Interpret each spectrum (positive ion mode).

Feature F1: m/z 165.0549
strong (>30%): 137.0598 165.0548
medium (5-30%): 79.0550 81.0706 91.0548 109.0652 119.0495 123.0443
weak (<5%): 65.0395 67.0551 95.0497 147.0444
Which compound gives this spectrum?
Ion formula C9H9O3+; adduct and structure open. Energy setting: 27.5.
Assigned peaks: 165.0548 C9H9O3+ (precursor) | 147.0444 C9H7O2+ loss of H2O | 137.0598 C8H9O2+ loss of CO | 123.0443 C7H7O2+ loss of C2H2O | 119.0495 C8H7O+ loss of CH2O2 | 109.0652 C7H9O+ loss of C2O2 | 95.0497 C6H7O+ loss of C3H2O2 | 91.0548 C7H7+ loss of C2H2O3 | 81.0706 C6H9+ loss of C3O3 | 79.0550 C6H7+ loss of C3H2O3 | 67.0551 C5H7+ loss of C4H2O3 | 65.0395 C5H5+

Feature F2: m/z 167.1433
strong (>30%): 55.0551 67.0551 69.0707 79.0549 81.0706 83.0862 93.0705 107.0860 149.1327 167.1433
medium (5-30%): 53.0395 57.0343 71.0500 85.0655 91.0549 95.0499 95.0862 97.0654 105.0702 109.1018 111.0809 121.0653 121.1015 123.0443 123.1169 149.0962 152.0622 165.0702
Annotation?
Ion formula C11H19O+; adduct and structure open. Energy setting: 27.5.
Assigned peaks: 167.1433 C11H19O+ (precursor) | 149.1327 C11H17+ loss of H2O | 123.1169 C9H15+ loss of C2H4O | 121.1015 C9H13+ loss of C2H6O | 111.0809 C7H11O+ loss of C4H8 | 109.1018 C8H13+ loss of C3H6O | 107.0860 C8H11+ loss of C3H8O | 105.0702 C8H9+ loss of C3H10O | 97.0654 C6H9O+ loss of C5H10 | 95.0862 C7H11+ loss of C4H8O | 95.0499 C6H7O+ loss of C5H12 | 93.0705 C7H9+ loss of C4H10O | 91.0549 C7H7+ loss of C4H12O | 85.0655 C5H9O+ loss of C6H10 | 83.0862 C6H11+ loss of C5H8O | 81.0706 C6H9+ loss of C5H10O | 79.0549 C6H7+ loss of C5H12O | 71.0500 C4H7O+ loss of C7H12 | 69.0707 C5H9+ loss of C6H10O | 67.0551 C5H7+ | 57.0343 C3H5O+ | 55.0551 C4H7+ | 53.0395 C4H5+

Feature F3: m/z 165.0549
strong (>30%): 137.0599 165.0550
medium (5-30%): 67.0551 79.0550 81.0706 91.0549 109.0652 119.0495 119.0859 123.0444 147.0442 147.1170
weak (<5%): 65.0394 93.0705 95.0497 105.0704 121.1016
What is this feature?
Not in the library, but it fragments like Hydroxyphenyllactic acid (O=C(O)C(O)Cc1ccc(O)cc1) offset by -18.0106 = -H2O. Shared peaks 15, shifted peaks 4. Ion formula C9H9O3+. Treat the relationship as a lead only. Energy setting: 27.5.
Assigned peaks: 165.0550 C9H9O3+ (precursor) | 147.0442 C9H7O2+ loss of H2O | 137.0599 C8H9O2+ loss of CO | 123.0444 C7H7O2+ loss of C2H2O | 119.0495 C8H7O+ loss of CH2O2 | 109.0652 C7H9O+ loss of C2O2 | 95.0497 C6H7O+ loss of C3H2O2 | 93.0705 C7H9+ loss of C2O3 | 91.0549 C7H7+ loss of C2H2O3 | 81.0706 C6H9+ loss of C3O3 | 79.0550 C6H7+ loss of C3H2O3 | 67.0551 C5H7+ loss of C4H2O3

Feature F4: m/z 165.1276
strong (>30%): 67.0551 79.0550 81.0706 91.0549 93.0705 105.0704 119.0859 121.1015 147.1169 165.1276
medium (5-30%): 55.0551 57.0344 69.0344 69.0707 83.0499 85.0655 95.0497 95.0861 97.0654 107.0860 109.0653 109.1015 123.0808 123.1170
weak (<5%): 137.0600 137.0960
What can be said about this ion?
Likely formula C11H16O ([M+H]+, ion C11H17O+). Energy setting: 27.5.
Candidates for C11H16O [M+H]+, with the chance of each: bicyclo[5.3.1]undec-7-en-2-one, O=C1CCCCC2=CCCC1C2 0.10 | none of these 0.90
Assigned peaks: 165.1276 C11H17O+ (precursor) | 147.1169 C11H15+ loss of H2O | 137.0960 C9H13O+ loss of C2H4 | 123.1170 C9H15+ loss of C2H2O | 123.0808 C8H11O+ loss of C3H6 | 121.1015 C9H13+ loss of C2H4O | 119.0859 C9H11+ loss of C2H6O | 109.1015 C8H13+ loss of C3H4O | 109.0653 C7H9O+ loss of C4H8 | 107.0860 C8H11+ loss of C3H6O | 105.0704 C8H9+ loss of C3H8O | 97.0654 C6H9O+ loss of C5H8 | 95.0861 C7H11+ loss of C4H6O | 95.0497 C6H7O+ loss of C5H10 | 93.0705 C7H9+ loss of C4H8O | 91.0549 C7H7+ loss of C4H10O | 85.0655 C5H9O+ loss of C6H8 | 83.0499 C5H7O+ loss of C6H10 | 81.0706 C6H9+ loss of C5H8O | 79.0550 C6H7+ loss of C5H10O | 69.0707 C5H9+ loss of C6H8O | 69.0344 C4H5O+ loss of C7H12 | 67.0551 C5H7+ loss of C6H10O | 57.0344 C3H5O+ | 55.0551 C4H7+

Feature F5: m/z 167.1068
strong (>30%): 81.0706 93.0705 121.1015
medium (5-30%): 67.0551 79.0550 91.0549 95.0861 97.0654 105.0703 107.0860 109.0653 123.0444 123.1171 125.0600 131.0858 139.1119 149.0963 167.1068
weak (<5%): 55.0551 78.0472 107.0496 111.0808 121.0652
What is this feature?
Likely formula C10H14O2 ([M+H]+, ion C10H15O2+). Energy setting: 27.5.
Candidates for C10H14O2 [M+H]+, with the chance of each: Nepetalactone, CC1=COC(=O)C2C(C)CCC12 0.08 | 3-propan-2-ylidene-5-prop-1-en-2-yloxolan-2-one, C=C(C)C1CC(=C(C)C)C(=O)O1 0.08 | Mintlactone, CC1=C2CCC(C)CC2OC1=O 0.04 | 2,4-dimethyl-3-(2-methylprop-1-enyl)-2H-furan-5-one, CC(C)=CC1=C(C)C(=O)OC1C 0.04 | none of these 0.76
Assigned peaks: 167.1068 C10H15O2+ (precursor) | 149.0963 C10H13O+ loss of H2O | 139.1119 C9H15O+ loss of CO | 131.0858 C10H11+ loss of 2 H2O | 125.0600 C7H9O2+ loss of C3H6 | 123.1171 C9H15+ loss of CO2 | 123.0444 C7H7O2+ loss of C3H8 | 121.1015 C9H13+ loss of CH2O2 | 121.0652 C8H9O+ loss of C2H6O | 111.0808 C7H11O+ loss of C3H4O | 109.0653 C7H9O+ loss of C3H6O | 107.0860 C8H11+ loss of C2H4O2 | 107.0496 C7H7O+ loss of C3H8O | 105.0703 C8H9+ loss of C2H6O2 | 97.0654 C6H9O+ loss of C4H6O | 95.0861 C7H11+ loss of C3H4O2 | 93.0705 C7H9+ loss of C3H6O2 | 91.0549 C7H7+ loss of C3H8O2 | 81.0706 C6H9+ loss of C4H6O2 | 79.0550 C6H7+ loss of C4H8O2 | 67.0551 C5H7+ | 55.0551 C4H7+

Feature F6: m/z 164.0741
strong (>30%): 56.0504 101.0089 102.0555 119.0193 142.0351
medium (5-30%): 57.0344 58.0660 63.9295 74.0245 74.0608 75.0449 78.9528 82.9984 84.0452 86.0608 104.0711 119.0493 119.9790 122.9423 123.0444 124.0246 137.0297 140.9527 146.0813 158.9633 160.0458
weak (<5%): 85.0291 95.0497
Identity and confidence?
Ion formula C6H14NO2S+; adduct and structure open. Energy setting: 27.5.
Assigned peaks: 104.0711 C4H10NO2+ loss of C2H4S | 102.0555 C4H8NO2+ loss of C2H6S | 95.0497 C6H7O+ loss of H7NOS | 86.0608 C4H8NO+ loss of C2H6OS | 85.0291 C4H5O2+ loss of C2H9NS | 84.0452 C4H6NO+ loss of C2H8OS | 75.0449 C3H7O2+ loss of C3H7NS | 74.0608 C3H8NO+ loss of C3H6OS | 74.0245 C2H4NO2+ loss of C4H10S | 58.0660 C3H8N+ | 57.0344 C3H5O+ | 56.0504 C3H6N+

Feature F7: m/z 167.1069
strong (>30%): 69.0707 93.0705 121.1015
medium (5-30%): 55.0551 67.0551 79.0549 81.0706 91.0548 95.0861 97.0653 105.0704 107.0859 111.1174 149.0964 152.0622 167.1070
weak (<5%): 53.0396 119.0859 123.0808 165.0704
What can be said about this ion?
Likely formula C10H14O2 ([M+H]+, ion C10H15O2+). Energy setting: 27.5.
Candidates for C10H14O2 [M+H]+, with the chance of each: Nepetalactone, CC1=COC(=O)C2C(C)CCC12 0.08 | 3-propan-2-ylidene-5-prop-1-en-2-yloxolan-2-one, C=C(C)C1CC(=C(C)C)C(=O)O1 0.08 | Mintlactone, CC1=C2CCC(C)CC2OC1=O 0.04 | 2,4-dimethyl-3-(2-methylprop-1-enyl)-2H-furan-5-one, CC(C)=CC1=C(C)C(=O)OC1C 0.04 | none of these 0.76
Assigned peaks: 167.1070 C10H15O2+ (precursor) | 149.0964 C10H13O+ loss of H2O | 123.0808 C8H11O+ loss of C2H4O | 121.1015 C9H13+ loss of CH2O2 | 119.0859 C9H11+ loss of CH4O2 | 111.1174 C8H15+ loss of C2O2 | 107.0859 C8H11+ loss of C2H4O2 | 105.0704 C8H9+ loss of C2H6O2 | 97.0653 C6H9O+ loss of C4H6O | 95.0861 C7H11+ loss of C3H4O2 | 93.0705 C7H9+ loss of C3H6O2 | 91.0548 C7H7+ loss of C3H8O2 | 81.0706 C6H9+ loss of C4H6O2 | 79.0549 C6H7+ loss of C4H8O2 | 69.0707 C5H9+ loss of C5H6O2 | 67.0551 C5H7+ | 55.0551 C4H7+ | 53.0396 C4H5+

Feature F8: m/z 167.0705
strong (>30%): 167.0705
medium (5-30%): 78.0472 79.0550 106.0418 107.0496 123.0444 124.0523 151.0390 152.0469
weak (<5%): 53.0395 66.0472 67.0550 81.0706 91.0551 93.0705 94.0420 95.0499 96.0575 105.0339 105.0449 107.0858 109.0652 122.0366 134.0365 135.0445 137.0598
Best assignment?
Ion formula C9H11O3+; adduct and structure open. Energy setting: 27.5.
Candidates for C9H12O4 [M+H-H2O]+, with the chance of each: COc1cc(CO)cc(OC)c1O 0.29 | none of these 0.71
Assigned peaks: 167.0705 C9H11O3+ (precursor) | 152.0469 C8H8O3+• | 151.0390 C8H7O3+ loss of CH4 | 137.0598 C8H9O2+ loss of CH2O | 135.0445 C8H7O2+ loss of CH4O | 124.0523 C7H8O2+• | 123.0444 C7H7O2+ loss of C2H4O | 122.0366 C7H6O2+• | 109.0652 C7H9O+ loss of C2H2O2 | 107.0496 C7H7O+ loss of C2H4O2 | 106.0418 C7H6O+• | 105.0339 C7H5O+ loss of C2H6O2 | 95.0499 C6H7O+ loss of C3H4O2 | 94.0420 C6H6O+• | 93.0705 C7H9+ loss of C2H2O3 | 91.0551 C7H7+ loss of C2H4O3 | 81.0706 C6H9+ loss of C3H2O3 | 79.0550 C6H7+ loss of C3H4O3 | 78.0472 C6H6+• | 67.0550 C5H7+ | 53.0395 C4H5+

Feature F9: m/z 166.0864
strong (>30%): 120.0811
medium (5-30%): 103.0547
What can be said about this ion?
[M+H]+, C9H11NO2, NC(Cc1ccccc1)C(=O)O, Phenylalanine [level 2]. Energy setting: 27.5.
Assigned peaks: 120.0811 C8H10N+ loss of CH2O2 | 103.0547 C8H7+ loss of CH5NO2

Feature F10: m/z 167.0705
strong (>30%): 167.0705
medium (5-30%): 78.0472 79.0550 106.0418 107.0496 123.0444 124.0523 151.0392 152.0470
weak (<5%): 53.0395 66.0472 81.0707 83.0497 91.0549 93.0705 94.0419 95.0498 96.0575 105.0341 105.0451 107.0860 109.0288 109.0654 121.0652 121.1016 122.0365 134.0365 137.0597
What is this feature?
Ion formula C9H11O3+; adduct and structure open. Energy setting: 27.5.
Candidates for C9H12O4 [M+H-H2O]+, with the chance of each: COc1cc(CO)cc(OC)c1O 0.29 | none of these 0.71
Assigned peaks: 167.0705 C9H11O3+ (precursor) | 152.0470 C8H8O3+• | 151.0392 C8H7O3+ loss of CH4 | 137.0597 C8H9O2+ loss of CH2O | 124.0523 C7H8O2+• | 123.0444 C7H7O2+ loss of C2H4O | 121.0652 C8H9O+ loss of CH2O2 | 109.0654 C7H9O+ loss of C2H2O2 | 109.0288 C6H5O2+ loss of C3H6O | 107.0496 C7H7O+ loss of C2H4O2 | 106.0418 C7H6O+• | 105.0341 C7H5O+ loss of C2H6O2 | 95.0498 C6H7O+ loss of C3H4O2 | 93.0705 C7H9+ loss of C2H2O3 | 91.0549 C7H7+ loss of C2H4O3 | 83.0497 C5H7O+ loss of C4H4O2 | 81.0707 C6H9+ loss of C3H2O3 | 79.0550 C6H7+ loss of C3H4O3 | 78.0472 C6H6+• | 53.0395 C4H5+

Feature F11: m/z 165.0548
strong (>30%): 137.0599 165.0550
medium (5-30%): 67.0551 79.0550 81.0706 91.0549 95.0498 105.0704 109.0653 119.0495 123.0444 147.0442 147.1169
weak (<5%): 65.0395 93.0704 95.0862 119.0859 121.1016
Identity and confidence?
Level 3: related to the [M+H]+ ion of Hydroxyphenyllactic acid, O=C(O)C(O)Cc1ccc(O)cc1, with -H2O (-18.0106 Da). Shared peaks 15, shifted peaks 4. Ion formula C9H9O3+. The formula is firmer than the structure. Energy setting: 27.5.
Assigned peaks: 165.0550 C9H9O3+ (precursor) | 147.0442 C9H7O2+ loss of H2O | 137.0599 C8H9O2+ loss of CO | 123.0444 C7H7O2+ loss of C2H2O | 119.0495 C8H7O+ loss of CH2O2 | 109.0653 C7H9O+ loss of C2O2 | 95.0498 C6H7O+ loss of C3H2O2 | 93.0704 C7H9+ loss of C2O3 | 91.0549 C7H7+ loss of C2H2O3 | 81.0706 C6H9+ loss of C3O3 | 79.0550 C6H7+ loss of C3H2O3 | 67.0551 C5H7+ loss of C4H2O3

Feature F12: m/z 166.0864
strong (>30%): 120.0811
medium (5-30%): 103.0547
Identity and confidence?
Level 2: Phenylalanine | C9H11NO2 | [M+H]+ | NC(Cc1ccccc1)C(=O)O. Energy setting: 27.5.
Assigned peaks: 120.0811 C8H10N+ loss of CH2O2 | 103.0547 C8H7+ loss of CH5NO2

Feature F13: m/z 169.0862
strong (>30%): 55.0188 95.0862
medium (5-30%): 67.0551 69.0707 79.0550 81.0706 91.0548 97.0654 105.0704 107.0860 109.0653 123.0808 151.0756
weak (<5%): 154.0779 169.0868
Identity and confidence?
Ion formula C9H13O3+; adduct and structure open. Energy setting: 27.5.
Assigned peaks: 169.0868 C9H13O3+ (precursor) | 151.0756 C9H11O2+ loss of H2O | 123.0808 C8H11O+ loss of CH2O2 | 109.0653 C7H9O+ loss of C2H4O2 | 107.0860 C8H11+ loss of CH2O3 | 105.0704 C8H9+ loss of CH2O2 + H2O | 97.0654 C6H9O+ loss of C3H4O2 | 95.0862 C7H11+ loss of C2H2O3 | 91.0548 C7H7+ loss of C2H6O3 | 81.0706 C6H9+ loss of C3H4O3 | 79.0550 C6H7+ loss of C3H6O3 | 69.0707 C5H9+ | 67.0551 C5H7+ | 55.0188 C3H3O+

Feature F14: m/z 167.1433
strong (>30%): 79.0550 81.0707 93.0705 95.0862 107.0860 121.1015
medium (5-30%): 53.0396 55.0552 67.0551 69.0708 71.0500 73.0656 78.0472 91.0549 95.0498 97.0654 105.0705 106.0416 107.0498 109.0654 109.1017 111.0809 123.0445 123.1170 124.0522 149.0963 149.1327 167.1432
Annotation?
Ion formula C11H19O+; adduct and structure open. Energy setting: 27.5.
Assigned peaks: 167.1432 C11H19O+ (precursor) | 149.1327 C11H17+ loss of H2O | 123.1170 C9H15+ loss of C2H4O | 121.1015 C9H13+ loss of C2H6O | 111.0809 C7H11O+ loss of C4H8 | 109.1017 C8H13+ loss of C3H6O | 109.0654 C7H9O+ loss of C4H10 | 107.0860 C8H11+ loss of C3H8O | 105.0705 C8H9+ loss of C3H10O | 97.0654 C6H9O+ loss of C5H10 | 95.0862 C7H11+ loss of C4H8O | 95.0498 C6H7O+ loss of C5H12 | 93.0705 C7H9+ loss of C4H10O | 91.0549 C7H7+ loss of C4H12O | 81.0707 C6H9+ loss of C5H10O | 79.0550 C6H7+ loss of C5H12O | 78.0472 C6H6+• | 73.0656 C4H9O+ loss of C7H10 | 71.0500 C4H7O+ loss of C7H12 | 69.0708 C5H9+ loss of C6H10O | 67.0551 C5H7+ | 55.0552 C4H7+ | 53.0396 C4H5+

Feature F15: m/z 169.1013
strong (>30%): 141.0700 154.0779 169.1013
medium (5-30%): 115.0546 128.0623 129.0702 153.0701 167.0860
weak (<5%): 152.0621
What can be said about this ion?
Ion formula C13H13+; adduct and structure open. Energy setting: 27.5.
Assigned peaks: 169.1013 C13H13+ (precursor) | 154.0779 C12H10+• | 153.0701 C12H9+ loss of CH4 | 141.0700 C11H9+ loss of C2H4 | 129.0702 C10H9+ loss of C3H4 | 115.0546 C9H7+ loss of C4H6

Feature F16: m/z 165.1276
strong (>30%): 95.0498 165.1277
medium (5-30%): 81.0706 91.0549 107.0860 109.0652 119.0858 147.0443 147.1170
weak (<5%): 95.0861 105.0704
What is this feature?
Ion formula C11H17O+; adduct and structure open. Energy setting: 27.5.
Assigned peaks: 165.1277 C11H17O+ (precursor) | 147.1170 C11H15+ loss of H2O | 119.0858 C9H11+ loss of C2H6O | 109.0652 C7H9O+ loss of C4H8 | 107.0860 C8H11+ loss of C3H6O | 105.0704 C8H9+ loss of C3H8O | 95.0861 C7H11+ loss of C4H6O | 95.0498 C6H7O+ loss of C5H10 | 91.0549 C7H7+ loss of C4H10O | 81.0706 C6H9+ loss of C5H8O

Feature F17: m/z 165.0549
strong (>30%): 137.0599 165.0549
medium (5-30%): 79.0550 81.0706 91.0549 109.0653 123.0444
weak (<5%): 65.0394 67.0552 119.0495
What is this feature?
Ion formula C9H9O3+; adduct and structure open. Energy setting: 27.5.
Assigned peaks: 165.0549 C9H9O3+ (precursor) | 137.0599 C8H9O2+ loss of CO | 123.0444 C7H7O2+ loss of C2H2O | 119.0495 C8H7O+ loss of CH2O2 | 109.0653 C7H9O+ loss of C2O2 | 91.0549 C7H7+ loss of C2H2O3 | 81.0706 C6H9+ loss of C3O3 | 79.0550 C6H7+ loss of C3H2O3 | 67.0552 C5H7+ loss of C4H2O3 | 65.0394 C5H5+

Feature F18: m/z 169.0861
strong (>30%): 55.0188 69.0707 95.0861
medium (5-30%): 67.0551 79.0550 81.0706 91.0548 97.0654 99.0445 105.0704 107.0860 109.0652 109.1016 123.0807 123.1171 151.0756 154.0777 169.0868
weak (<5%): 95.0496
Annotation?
Ion formula C9H13O3+; adduct and structure open. Energy setting: 27.5.
Assigned peaks: 169.0868 C9H13O3+ (precursor) | 151.0756 C9H11O2+ loss of H2O | 123.0807 C8H11O+ loss of CH2O2 | 109.0652 C7H9O+ loss of C2H4O2 | 107.0860 C8H11+ loss of CH2O3 | 105.0704 C8H9+ loss of CH2O2 + H2O | 99.0445 C5H7O2+ loss of C4H6O | 97.0654 C6H9O+ loss of C3H4O2 | 95.0861 C7H11+ loss of C2H2O3 | 95.0496 C6H7O+ loss of C3H6O2 | 91.0548 C7H7+ loss of C2H6O3 | 81.0706 C6H9+ loss of C3H4O3 | 79.0550 C6H7+ loss of C3H6O3 | 69.0707 C5H9+ | 67.0551 C5H7+ | 55.0188 C3H3O+

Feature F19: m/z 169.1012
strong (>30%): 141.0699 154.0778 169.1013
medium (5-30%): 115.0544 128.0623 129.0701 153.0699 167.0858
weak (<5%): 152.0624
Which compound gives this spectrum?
Ion formula C13H13+; adduct and structure open. Energy setting: 27.5.
Assigned peaks: 169.1013 C13H13+ (precursor) | 154.0778 C12H10+• | 153.0699 C12H9+ loss of CH4 | 141.0699 C11H9+ loss of C2H4 | 129.0701 C10H9+ loss of C3H4 | 115.0544 C9H7+ loss of C4H6

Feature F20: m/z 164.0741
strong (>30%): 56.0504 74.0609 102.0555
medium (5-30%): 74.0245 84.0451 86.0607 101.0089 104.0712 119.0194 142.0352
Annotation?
S-methylmethionine, C6H14NO2S, [M]+, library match (level 2). SMILES C[S+](C)CCC(N)C(=O)O. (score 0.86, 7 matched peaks). Energy setting: 27.5.
Assigned peaks: 102.0555 C4H8NO2+ loss of C2H6S | 84.0451 C4H6NO+ loss of C2H8OS | 74.0609 C3H8NO+ loss of C3H6OS | 74.0245 C2H4NO2+ loss of C4H10S | 56.0504 C3H6N+

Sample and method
Species named by the depositors: Helianthus annuus
Instrument: Q Exactive
Title: Reference metabolome of Helianthus annuus, several tissues, redundant spectra removed
